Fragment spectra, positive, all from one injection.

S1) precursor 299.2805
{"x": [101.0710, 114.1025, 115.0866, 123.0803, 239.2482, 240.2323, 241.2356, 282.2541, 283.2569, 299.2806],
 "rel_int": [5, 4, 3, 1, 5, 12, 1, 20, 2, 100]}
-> Ion C16H35N4O+, likely [M+H]+ of C16H34N4O; structure open. Retention 338 s.
Peak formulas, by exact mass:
- 299.2806 precursor
- 282.2541 C16H32N3O+ (loss of NH3)
- 240.2323 C15H30NO+ (loss of CH5N3)
- 239.2482 C15H31N2+ (loss of CH4N2O)
- 123.0803 C8H11O+
- 115.0866 C5H11N2O+
- 114.1025 C5H12N3+
- 101.0710 C4H9N2O+
Candidates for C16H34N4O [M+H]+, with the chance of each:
- N-[4-(diaminomethylideneamino)butyl]undecanamide, CCCCCCCCCCC(=O)NCCCCNC(=N)N (in silico): 0.07
- something else: 0.93

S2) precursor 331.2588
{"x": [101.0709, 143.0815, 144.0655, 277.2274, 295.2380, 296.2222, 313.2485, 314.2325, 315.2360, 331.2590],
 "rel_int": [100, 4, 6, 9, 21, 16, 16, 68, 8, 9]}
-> Ion C17H35N2O4+, likely [M+H]+ of C17H34N2O4; structure open. Retention 296 s.
Peak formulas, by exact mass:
- 331.2590 precursor
- 314.2325 C17H32NO4+ (loss of NH3)
- 313.2485 C17H33N2O3+ (loss of H2O)
- 296.2222 C17H30NO3+ (loss of H2O + NH3)
- 295.2380 C17H31N2O2+ (loss of 2 H2O)
- 277.2274 C17H29N2O+ (loss of 3 H2O)
- 144.0655 C6H10NO3+
- 101.0709 C4H9N2O+
Candidates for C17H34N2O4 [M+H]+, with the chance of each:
- CCCCCCCCCCC(O)CC(=O)NC(CCN)C(=O)O (in silico): 0.17
- something else: 0.83

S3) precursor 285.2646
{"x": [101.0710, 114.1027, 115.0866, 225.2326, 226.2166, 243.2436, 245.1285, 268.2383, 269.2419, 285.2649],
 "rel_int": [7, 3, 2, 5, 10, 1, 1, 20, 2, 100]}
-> Ion C15H33N4O+, likely [M+H]+ of C15H32N4O; structure open. Retention 288 s.
Peak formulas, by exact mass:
- 285.2649 precursor
- 268.2383 C15H30N3O+ (loss of NH3)
- 243.2436 C14H31N2O+ (loss of CH2N2)
- 226.2166 C14H28NO+ (loss of CH5N3)
- 225.2326 C14H29N2+ (loss of CH4N2O)
- 115.0866 C5H11N2O+
- 114.1027 C5H12N3+
- 101.0710 C4H9N2O+

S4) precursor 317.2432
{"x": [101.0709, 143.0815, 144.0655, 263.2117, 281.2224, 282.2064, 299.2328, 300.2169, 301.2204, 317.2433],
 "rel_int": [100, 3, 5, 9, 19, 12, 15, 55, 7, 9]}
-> Ion C16H33N2O4+, likely [M+H]+ of C16H32N2O4; structure open. Class: Carboxylic acids and derivatives. Retention 272 s.
Peak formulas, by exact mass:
- 317.2433 precursor
- 300.2169 C16H30NO4+ (loss of NH3)
- 299.2328 C16H31N2O3+ (loss of H2O)
- 282.2064 C16H28NO3+ (loss of H2O + NH3)
- 281.2224 C16H29N2O2+ (loss of 2 H2O)
- 263.2117 C16H27N2O+ (loss of 3 H2O)
- 144.0655 C6H10NO3+
- 101.0709 C4H9N2O+
Candidates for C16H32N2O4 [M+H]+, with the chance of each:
- CCCCCCCCCC(O)CC(=O)NC(CCN)C(=O)O (in silico): 0.17
- something else: 0.83

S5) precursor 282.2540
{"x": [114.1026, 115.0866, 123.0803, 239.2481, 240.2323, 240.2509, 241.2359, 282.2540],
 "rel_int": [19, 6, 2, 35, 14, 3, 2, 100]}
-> Composition C16H32N3O+; not identified further. Another ion of the same compound would help confirm this. Retention 308 s.
Peak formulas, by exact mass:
- 282.2540 precursor
- 240.2323 C15H30NO+ (loss of CH2N2)
- 239.2481 C15H31N2+ (loss of HNCO)
- 123.0803 C8H11O+
- 115.0866 C5H11N2O+
- 114.1026 C5H12N3+

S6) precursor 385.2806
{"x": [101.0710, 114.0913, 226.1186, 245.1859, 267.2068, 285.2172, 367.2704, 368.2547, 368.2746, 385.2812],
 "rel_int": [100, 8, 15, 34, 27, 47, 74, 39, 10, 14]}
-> Composition C19H37N4O4+; not identified further. Retention 237 s.
Peak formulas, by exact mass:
- 385.2812 precursor
- 368.2547 C19H34N3O4+ (loss of NH3)
- 367.2704 C19H35N4O3+ (loss of H2O)
- 285.2172 C15H29N2O3+
- 267.2068 C15H27N2O2+
- 245.1859 C12H25N2O3+
- 226.1186 C10H16N3O3+
- 114.0913 C6H12NO+
- 101.0710 C4H9N2O+

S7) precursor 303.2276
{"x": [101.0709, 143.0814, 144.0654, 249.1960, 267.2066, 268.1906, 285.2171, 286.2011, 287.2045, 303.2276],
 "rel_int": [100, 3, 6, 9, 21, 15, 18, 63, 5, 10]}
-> Ion C15H31N2O4+, likely [M+H]+ of C15H30N2O4; structure open. Retention 237 s.
Peak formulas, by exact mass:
- 303.2276 precursor
- 286.2011 C15H28NO4+ (loss of NH3)
- 285.2171 C15H29N2O3+ (loss of H2O)
- 268.1906 C15H26NO3+ (loss of H2O + NH3)
- 267.2066 C15H27N2O2+ (loss of 2 H2O)
- 249.1960 C15H25N2O+ (loss of 3 H2O)
- 144.0654 C6H10NO3+
- 101.0709 C4H9N2O+
Candidates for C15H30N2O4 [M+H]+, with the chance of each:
- CCCCCCCCC(O)CC(=O)NC(CCN)C(=O)O (in silico): 0.17
- something else: 0.83

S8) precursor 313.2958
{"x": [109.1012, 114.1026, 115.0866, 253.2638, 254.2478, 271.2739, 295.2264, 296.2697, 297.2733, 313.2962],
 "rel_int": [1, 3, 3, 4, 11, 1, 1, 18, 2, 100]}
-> Ion C17H37N4O+, likely [M+H]+ of C17H36N4O; structure open. Class: Fatty Acyls. Retention 338 s.
Peak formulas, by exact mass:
- 313.2962 precursor
- 296.2697 C17H34N3O+ (loss of NH3)
- 271.2739 C16H35N2O+ (loss of CH2N2)
- 254.2478 C16H32NO+ (loss of CH5N3)
- 253.2638 C16H33N2+ (loss of CH4N2O)
- 115.0866 C5H11N2O+
- 114.1026 C5H12N3+
- 109.1012 C8H13+
Candidates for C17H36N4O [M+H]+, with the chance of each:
- 1-(4-aminobutyl)guanidine dodecanoic acid, CCCCCCCCCCCC(=O)NCCCCN=C(N)N: 0.18
- something else: 0.82

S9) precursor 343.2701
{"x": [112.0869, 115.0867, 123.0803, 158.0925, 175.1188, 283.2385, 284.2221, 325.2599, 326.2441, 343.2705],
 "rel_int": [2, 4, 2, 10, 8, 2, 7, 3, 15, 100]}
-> Ion C17H35N4O3+, likely [M+H]+ of C17H34N4O3; structure open. Retention 294 s.
Peak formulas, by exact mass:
- 343.2705 precursor
- 326.2441 C17H32N3O3+ (loss of NH3)
- 325.2599 C17H33N4O2+ (loss of H2O)
- 284.2221 C16H30NO3+ (loss of CH5N3)
- 283.2385 C16H31N2O2+ (loss of CH4N2O)
- 175.1188 C6H15N4O2+
- 158.0925 C6H12N3O2+
- 123.0803 C8H11O+
- 115.0867 C5H11N2O+
- 112.0869 C5H10N3+

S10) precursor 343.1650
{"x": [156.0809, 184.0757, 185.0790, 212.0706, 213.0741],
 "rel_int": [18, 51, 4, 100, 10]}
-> Best formula C19H22N2O4 as [M+H]+; not identified further. Retention 328 s.
Peak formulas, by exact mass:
- 212.0706 C13H10NO2+
- 184.0757 C12H10NO+
- 156.0809 C11H10N+

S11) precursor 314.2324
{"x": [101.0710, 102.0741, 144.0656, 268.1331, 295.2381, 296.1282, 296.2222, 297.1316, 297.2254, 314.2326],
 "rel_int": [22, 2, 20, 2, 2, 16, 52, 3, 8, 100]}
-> Composition C17H32NO4+; not identified further. Another ion of the same compound would help confirm this. Retention 296 s.
Peak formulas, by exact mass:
- 314.2326 precursor
- 296.2222 C17H30NO3+ (loss of H2O)
- 144.0656 C6H10NO3+

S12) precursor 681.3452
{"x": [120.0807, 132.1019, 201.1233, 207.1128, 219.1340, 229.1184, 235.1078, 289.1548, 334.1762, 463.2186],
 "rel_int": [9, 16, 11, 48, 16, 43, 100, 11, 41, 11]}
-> Ion C31H49N6O11+, likely [M+H]+ of C31H48N6O11; structure open. Retention 218 s.
Peak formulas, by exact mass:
- 334.1762 C17H24N3O4+
- 289.1548 C16H21N2O3+
- 235.1078 C12H15N2O3+
- 229.1184 C10H17N2O4+
- 219.1340 C9H19N2O4+
- 207.1128 C11H15N2O2+
- 201.1233 C9H17N2O3+
- 132.1019 C6H14NO2+
- 120.0807 C8H10N+

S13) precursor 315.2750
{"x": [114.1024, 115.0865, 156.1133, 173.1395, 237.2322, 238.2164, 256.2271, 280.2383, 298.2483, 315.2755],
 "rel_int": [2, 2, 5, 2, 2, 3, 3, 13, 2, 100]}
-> Tentative composition C16H35N4O2+. Retention 259 s.
Peak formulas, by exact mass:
- 315.2755 precursor
- 298.2483 C16H32N3O2+ (loss of NH3)
- 280.2383 C16H30N3O+ (loss of H2O + NH3)
- 256.2271 C15H30NO2+ (loss of CH5N3)
- 238.2164 C15H28NO+ (loss of CH7N3O)
- 237.2322 C15H29N2+ (loss of CH6N2O2)
- 173.1395 C7H17N4O+
- 156.1133 C7H14N3O+
- 115.0865 C5H11N2O+
- 114.1024 C5H12N3+
Candidates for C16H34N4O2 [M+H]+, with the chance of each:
- CCCCCCCCC(O)CC(=O)NCCCCNC(=N)N (in silico): 0.11
- something else: 0.89

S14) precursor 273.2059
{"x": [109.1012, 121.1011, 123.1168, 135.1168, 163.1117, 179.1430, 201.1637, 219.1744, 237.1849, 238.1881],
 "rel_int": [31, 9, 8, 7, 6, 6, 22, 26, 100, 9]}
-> Ion C15H29O4+, likely [M+H]+ of C15H28O4; structure open. Retention 279 s.
Peak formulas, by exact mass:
- 237.1849 C15H25O2+ (loss of 2 H2O)
- 219.1744 C15H23O+ (loss of 3 H2O)
- 201.1637 C15H21+ (loss of H8O4)
- 179.1430 C12H19O+ (loss of C3H10O3)
- 135.1168 C10H15+
- 123.1168 C9H15+
- 121.1011 C9H13+
- 109.1012 C8H13+

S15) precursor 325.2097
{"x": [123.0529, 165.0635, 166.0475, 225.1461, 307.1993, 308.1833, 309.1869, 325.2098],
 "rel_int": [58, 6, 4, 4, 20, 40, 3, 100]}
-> Ion C15H30N2NaO4+, likely [M+Na]+ of C15H30N2O4; structure open. Retention 238 s.
Peak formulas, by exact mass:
- 325.2098 precursor
- 308.1833 C15H27NNaO4+ (loss of NH3)
- 307.1993 C15H28N2NaO3+ (loss of H2O)
- 225.1461 C11H22NaO3+
- 166.0475 C6H9NNaO3+
- 165.0635 C6H10N2NaO2+
- 123.0529 C4H8N2NaO+
Candidates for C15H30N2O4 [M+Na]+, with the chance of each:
- CCCCCCCCC(O)CC(=O)NC(CCN)C(=O)O (in silico): 0.22
- something else: 0.78

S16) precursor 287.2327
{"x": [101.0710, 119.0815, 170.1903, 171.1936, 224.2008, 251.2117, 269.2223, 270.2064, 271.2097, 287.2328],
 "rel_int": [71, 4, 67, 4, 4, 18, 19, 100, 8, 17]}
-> Ion C15H31N2O3+, likely [M+H]+ of C15H30N2O3; structure open. Retention 279 s.
Peak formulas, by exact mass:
- 287.2328 precursor
- 270.2064 C15H28NO3+ (loss of NH3)
- 269.2223 C15H29N2O2+ (loss of H2O)
- 251.2117 C15H27N2O+ (loss of 2 H2O)
- 170.1903 C11H24N+
- 101.0710 C4H9N2O+
Candidates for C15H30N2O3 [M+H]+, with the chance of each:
- CCCCCCCCCCC(=O)NC(CCN)C(=O)O (in silico): 0.14
- something else: 0.86

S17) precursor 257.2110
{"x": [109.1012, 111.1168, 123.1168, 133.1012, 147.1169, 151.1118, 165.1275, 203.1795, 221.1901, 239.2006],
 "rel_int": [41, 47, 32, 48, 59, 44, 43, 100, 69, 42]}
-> Ion C15H29O3+, likely [M+H]+ of C15H28O3; structure open. Retention 415 s.
Peak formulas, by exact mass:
- 239.2006 C15H27O2+ (loss of H2O)
- 221.1901 C15H25O+ (loss of 2 H2O)
- 203.1795 C15H23+ (loss of 3 H2O)
- 133.1012 C10H13+
- 123.1168 C9H15+
- 111.1168 C8H15+
- 109.1012 C8H13+

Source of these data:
Species: Mucilaginibacter sp. OK098
Mass spectrometer: Q Exactive
Study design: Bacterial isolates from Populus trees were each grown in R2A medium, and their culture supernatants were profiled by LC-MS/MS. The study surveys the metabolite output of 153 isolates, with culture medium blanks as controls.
Medium: R2A
Material: culture supernatant
Method: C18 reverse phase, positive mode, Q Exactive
Extract: methanol-water (1:1)
Strain: Mucilaginibacter sp. OK098
Study: Populus trees 153 microbial isolates
Repository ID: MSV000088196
